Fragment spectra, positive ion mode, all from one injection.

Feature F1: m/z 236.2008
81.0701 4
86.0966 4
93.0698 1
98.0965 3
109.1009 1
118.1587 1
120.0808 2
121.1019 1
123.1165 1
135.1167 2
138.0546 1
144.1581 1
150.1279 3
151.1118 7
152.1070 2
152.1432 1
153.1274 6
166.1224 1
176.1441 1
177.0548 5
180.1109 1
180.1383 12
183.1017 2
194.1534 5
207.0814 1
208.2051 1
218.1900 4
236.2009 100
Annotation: C15H26NO+; most likely C15H25NO as [M+H]+. No structure assigned. Confidence 0.72. It comes off at 175 s.
Assigned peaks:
- 81.0701 C6H9+
- 86.0966 C5H12N+
- 93.0698 C7H9+
- 98.0965 C6H12N+
- 109.1009 C8H13+
- 120.0808 C8H10N+
- 121.1019 C9H13+
- 123.1165 C9H15+
- 135.1167 C10H15+
- 150.1279 C10H16N+
- 151.1118 C10H15O+
- 152.1070 C9H14NO+
- 152.1432 C10H18N+
- 153.1274 C10H17O+
- 166.1224 C10H16NO+
- 176.1441 C12H18N+
- 180.1383 C11H18NO+
- 194.1534 C12H20NO+
- 208.2051 C14H26N+
- 218.1900 C15H24N+
- 236.2009 precursor

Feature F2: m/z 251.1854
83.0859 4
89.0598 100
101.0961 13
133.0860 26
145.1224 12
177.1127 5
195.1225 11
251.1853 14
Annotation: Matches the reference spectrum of Tetraethyleneglycol monobutyl ether. Formula C12H26O5, ion [M+H]+, structure CCCCOCCOCCOCCOCCO. It comes off at 176 s.
Assigned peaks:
- 83.0859 C6H11+
- 89.0598 C4H9O2+ (*CCOCCO)
- 101.0961 C6H13O+ (*CCOCCCC)
- 133.0860 C6H13O3+ (*CCOCCOCCO)
- 145.1224 C8H17O2+ (*CCOCCOCCCC)
- 177.1127 C8H17O4+ (*CCOCCOCCOCCO)
- 195.1225 C8H19O5+ (*OCCOCCOCCOCCO)
- 251.1853 precursor

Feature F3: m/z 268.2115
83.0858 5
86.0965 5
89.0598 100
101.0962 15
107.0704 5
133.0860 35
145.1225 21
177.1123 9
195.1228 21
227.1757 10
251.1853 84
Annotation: [M+NH4]+ of C12H26O5: Tetraethyleneglycol monobutyl ether, CCCCOCCOCCOCCOCCO. Confidence 0.92. It comes off at 176 s.
Ranked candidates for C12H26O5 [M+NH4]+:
- Tetraethyleneglycol monobutyl ether, CCCCOCCOCCOCCOCCO, p=0.92
- other, p=0.08
Assigned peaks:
- 83.0858 C6H11+
- 89.0598 C4H9O2+ (*CCOCCO)
- 101.0962 C6H13O+ (*CCOCCCC)
- 107.0704 C4H11O3+ (*OCCOCCO)
- 133.0860 C6H13O3+ (*CCOCCOCCO)
- 145.1225 C8H17O2+ (*CCOCCOCCCC)
- 195.1228 C8H19O5+ (*OCCOCCOCCOCCO)
- 251.1853 C12H27O5+

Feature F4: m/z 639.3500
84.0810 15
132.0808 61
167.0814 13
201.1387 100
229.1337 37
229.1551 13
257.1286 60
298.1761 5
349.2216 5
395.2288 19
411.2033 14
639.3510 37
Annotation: C33H47N6O7+; most likely C33H46N6O7 as [M+H]+. No structure assigned. Confidence 0.97. It comes off at 177 s.
Assigned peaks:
- 84.0810 C5H10N+
- 132.0808 C9H10N+
- 167.0814 C8H11N2O2+
- 201.1387 C13H17N2+
- 229.1337 C14H17N2O+
- 229.1551 C11H21N2O3+
- 257.1286 C15H17N2O2+
- 298.1761 C14H24N3O4+
- 349.2216 C17H33O7+
- 395.2288 C19H31N4O5+
- 411.2033 C22H27N4O4+
- 639.3510 precursor

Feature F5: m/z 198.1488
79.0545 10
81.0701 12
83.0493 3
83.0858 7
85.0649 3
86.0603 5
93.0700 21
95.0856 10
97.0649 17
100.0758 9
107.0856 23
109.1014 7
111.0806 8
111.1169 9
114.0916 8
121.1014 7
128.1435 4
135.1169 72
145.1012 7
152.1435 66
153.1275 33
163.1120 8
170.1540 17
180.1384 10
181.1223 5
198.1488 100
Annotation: The ion is C11H20NO2+. Confidence 1.00. It comes off at 182 s.
Assigned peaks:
- 79.0545 C6H7+
- 81.0701 C6H9+
- 83.0493 C5H7O+
- 83.0858 C6H11+
- 85.0649 C5H9O+
- 86.0603 C4H8NO+
- 93.0700 C7H9+
- 95.0856 C7H11+
- 97.0649 C6H9O+
- 100.0758 C5H10NO+
- 107.0856 C8H11+
- 109.1014 C8H13+
- 111.0806 C7H11O+
- 111.1169 C8H15+
- 114.0916 C6H12NO+
- 121.1014 C9H13+
- 128.1435 C8H18N+
- 135.1169 C10H15+
- 145.1012 C11H13+
- 152.1435 C10H18N+
- 153.1275 C10H17O+
- 163.1120 C11H15O+
- 170.1540 C10H20NO+
- 180.1384 C11H18NO+
- 181.1223 C11H17O2+
- 198.1488 precursor

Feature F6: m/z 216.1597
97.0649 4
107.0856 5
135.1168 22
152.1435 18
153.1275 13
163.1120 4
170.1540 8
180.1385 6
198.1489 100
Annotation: C11H22NO3+; most likely C11H21NO3 as [M+H]+. No structure assigned. Confidence 1.00. It comes off at 183 s.
Ranked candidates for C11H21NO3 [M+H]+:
- 11-amino-11-oxoundecanoic acid, NC(=O)CCCCCCCCCC(=O)O (in silico), p=0.19
- 11-amino-2-oxoundecanoic acid, NCCCCCCCCCC(=O)C(=O)O, p=0.03
- other, p=0.78
Assigned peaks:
- 97.0649 C6H9O+
- 107.0856 C8H11+
- 135.1168 C10H15+
- 152.1435 C10H18N+
- 153.1275 C10H17O+
- 163.1120 C11H15O+
- 170.1540 C10H20NO+
- 180.1385 C11H18NO+
- 198.1489 C11H20NO2+

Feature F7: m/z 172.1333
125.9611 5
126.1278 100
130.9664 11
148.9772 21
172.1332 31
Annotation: C9H18NO2+; most likely C9H17NO2 as [M+H]+. No structure assigned. Confidence 0.97. It comes off at 183 s.
Assigned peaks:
- 126.1278 C8H16N+
- 172.1332 precursor

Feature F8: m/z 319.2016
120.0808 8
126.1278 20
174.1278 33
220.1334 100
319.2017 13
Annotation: Ion formula probably C18H27N2O3+. Confidence 0.54. It comes off at 185 s.
Assigned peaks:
- 120.0808 C8H10N+
- 126.1278 C8H16N+
- 174.1278 C12H16N+
- 220.1334 C13H18NO2+
- 319.2017 precursor

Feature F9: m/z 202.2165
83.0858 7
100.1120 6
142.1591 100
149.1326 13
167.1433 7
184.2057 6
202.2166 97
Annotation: C12H28NO+; most likely C12H27NO as [M+H]+. No structure assigned. Confidence 0.96. It comes off at 185 s.
Assigned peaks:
- 83.0858 C6H11+
- 100.1120 C6H14N+
- 142.1591 C9H20N+
- 184.2057 C12H26N+
- 202.2166 precursor

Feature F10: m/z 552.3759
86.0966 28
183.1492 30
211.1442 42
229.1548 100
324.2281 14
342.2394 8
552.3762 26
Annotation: C28H50N5O6+; most likely C28H49N5O6 as [M+H]+. No structure assigned. Confidence 1.00. It comes off at 186 s.
Ranked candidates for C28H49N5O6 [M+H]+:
- CC(C)CC(N)C(=O)N1CCCC1C(=O)NC(CC(C)C)C(=O)N1CCCC1C(=O)NC(CC(C)C)C(=O)O, p=0.33
- CCC(C)C(N)C(=O)N1CCCC1C(=O)NC(C(=O)N1CCCC1C(=O)NC(C(=O)O)C(C)CC)C(C)CC (in silico), p=0.10
- other, p=0.57
Assigned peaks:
- 86.0966 C5H12N+
- 183.1492 C10H19N2O+
- 211.1442 C11H19N2O2+
- 229.1548 C11H21N2O3+
- 324.2281 C17H30N3O3+
- 342.2394 C17H32N3O4+
- 552.3762 precursor

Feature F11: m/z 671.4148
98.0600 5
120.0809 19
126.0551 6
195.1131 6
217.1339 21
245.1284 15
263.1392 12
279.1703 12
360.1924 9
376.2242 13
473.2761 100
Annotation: C35H55N6O7+; most likely C35H54N6O7 as [M+H]+. No structure assigned. Likely class: Polypeptides. Confidence 1.00. It comes off at 190 s.
Ranked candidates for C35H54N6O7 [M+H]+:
- CC(C)CC(NC(=O)C(Cc1ccccc1)NC(=O)C1CCCN1C(=O)C1CCCN1C(=O)C(NC(=O)C(N)C(C)C)C(C)C)C(=O)O, p=0.47
- CCC(C)C(NC(=O)C(Cc1ccccc1)NC(=O)C1CCCN1C(=O)C1CCCN1C(=O)C(NC(=O)C(N)C(C)C)C(C)C)C(=O)O (in silico), p=0.03
- other, p=0.50
Assigned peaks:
- 98.0600 C5H8NO+
- 120.0809 C8H10N+
- 126.0551 C6H8NO2+
- 195.1131 C10H15N2O2+
- 217.1339 C13H17N2O+
- 245.1284 C14H17N2O2+
- 263.1392 C14H19N2O3+
- 279.1703 C15H23N2O3+
- 360.1924 C19H26N3O4+
- 376.2242 C20H30N3O4+
- 473.2761 C25H37N4O5+

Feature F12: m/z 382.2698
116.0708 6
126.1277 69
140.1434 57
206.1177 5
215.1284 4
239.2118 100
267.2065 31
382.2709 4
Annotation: C20H36N3O4+; most likely C20H35N3O4 as [M+H]+. No structure assigned. Confidence 0.93. It comes off at 191 s.
Ranked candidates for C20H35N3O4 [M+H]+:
- CCC(C)C(NC(=O)C(N)CC1CCCCC1)C(=O)N1CCCC1C(=O)O, p=0.17
- other, p=0.83
Assigned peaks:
- 116.0708 C5H10NO2+
- 126.1277 C8H16N+
- 140.1434 C9H18N+
- 206.1177 C12H16NO2+
- 215.1284 C11H19O4+
- 239.2118 C14H27N2O+
- 267.2065 C15H27N2O2+
- 382.2709 precursor

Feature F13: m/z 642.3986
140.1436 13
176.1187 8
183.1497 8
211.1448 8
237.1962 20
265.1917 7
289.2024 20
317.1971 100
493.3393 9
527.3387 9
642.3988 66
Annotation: Unknown. It comes off at 191 s.

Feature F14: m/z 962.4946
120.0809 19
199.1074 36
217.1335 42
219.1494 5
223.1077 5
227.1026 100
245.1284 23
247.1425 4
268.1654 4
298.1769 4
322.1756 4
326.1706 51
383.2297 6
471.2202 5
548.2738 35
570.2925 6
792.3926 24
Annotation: C48H68N9O12+; most likely C48H67N9O12 as [M+H]+. No structure assigned. Confidence 0.92. It comes off at 192 s.
Ranked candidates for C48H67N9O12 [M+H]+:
- CC(NC(=O)C(N)C(C)C)C(=O)N1CCCC1C(=O)NC(Cc1ccccc1)C(=O)N1CCCC1C(=O)NC(CCC(=O)O)C(=O)NC(C(=O)NC(Cc1ccccc1)C(=O)NCC(=O)O)C(C)C (in silico), p=0.11
- other, p=0.89
Assigned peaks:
- 120.0809 C8H10N+
- 199.1074 C9H15N2O3+
- 217.1335 C13H17N2O+
- 219.1494 C13H19N2O+
- 223.1077 C11H15N2O3+
- 227.1026 C10H15N2O4+
- 245.1284 C14H17N2O2+
- 247.1425 C10H15N8+
- 268.1654 C13H22N3O3+
- 322.1756 C16H24N3O4+
- 326.1706 C15H24N3O5+

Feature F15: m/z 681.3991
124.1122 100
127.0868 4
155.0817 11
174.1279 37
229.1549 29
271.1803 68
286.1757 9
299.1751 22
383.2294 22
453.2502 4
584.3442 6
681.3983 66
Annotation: C36H53N6O7+; most likely C36H52N6O7 as [M+H]+. No structure assigned. Confidence 0.94. It comes off at 192 s.
Assigned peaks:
- 124.1122 C8H14N+
- 127.0868 C6H11N2O+
- 155.0817 C7H11N2O2+
- 174.1279 C12H16N+
- 229.1549 C11H21N2O3+
- 271.1803 C17H23N2O+
- 286.1757 C13H24N3O4+
- 299.1751 C18H23N2O2+
- 383.2294 C18H31N4O5+
- 453.2502 C25H33N4O4+
- 584.3442 C31H46N5O6+
- 681.3983 precursor

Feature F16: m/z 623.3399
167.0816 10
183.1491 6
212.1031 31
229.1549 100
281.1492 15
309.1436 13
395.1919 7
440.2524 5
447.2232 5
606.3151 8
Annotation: C29H47N6O9+; most likely C29H46N6O9 as [M+H]+. No structure assigned. Confidence 0.98. It comes off at 194 s.
Assigned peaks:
- 167.0816 C8H11N2O2+
- 183.1491 C10H19N2O+
- 212.1031 C9H14N3O3+
- 229.1549 C11H21N2O3+
- 281.1492 C14H21N2O4+
- 395.1919 C18H27N4O6+
- 447.2232 C22H31N4O6+
- 606.3151 C29H44N5O9+

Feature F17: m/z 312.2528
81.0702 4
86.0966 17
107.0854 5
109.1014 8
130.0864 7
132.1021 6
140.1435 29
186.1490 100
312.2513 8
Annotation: The ion is C18H34NO3+. Confidence 0.97. It comes off at 196 s.
Assigned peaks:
- 81.0702 C6H9+
- 86.0966 C5H12N+
- 107.0854 C8H11+
- 109.1014 C8H13+
- 130.0864 C6H12NO2+
- 132.1021 C6H14NO2+
- 140.1435 C9H18N+
- 186.1490 C10H20NO2+
- 312.2513 precursor

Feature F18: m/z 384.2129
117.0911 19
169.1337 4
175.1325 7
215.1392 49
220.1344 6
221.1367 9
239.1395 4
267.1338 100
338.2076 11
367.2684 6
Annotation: C18H30N3O6+; most likely C18H29N3O6 as [M+H]+. No structure assigned. Confidence 0.97. It comes off at 196 s.
Assigned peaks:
- 117.0911 C6H13O2+
- 169.1337 C9H17N2O+
- 175.1325 C9H19O3+
- 215.1392 C10H19N2O3+
- 220.1344 C13H18NO2+
- 239.1395 C12H19N2O3+
- 267.1338 C13H19N2O4+
- 338.2076 C17H28N3O4+

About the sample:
Source: Amycolatopsis
MS platform: Q-Exactive
Study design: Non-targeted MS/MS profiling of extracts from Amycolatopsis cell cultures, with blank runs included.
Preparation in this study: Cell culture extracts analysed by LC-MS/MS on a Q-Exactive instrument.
Material: cell culture extract
Method: Q-Exactive LC-MS/MS
Dataset: Amycolatopsis Extracts
Tags: Amycolatopsis, LC-MS/MS, extracts
Repository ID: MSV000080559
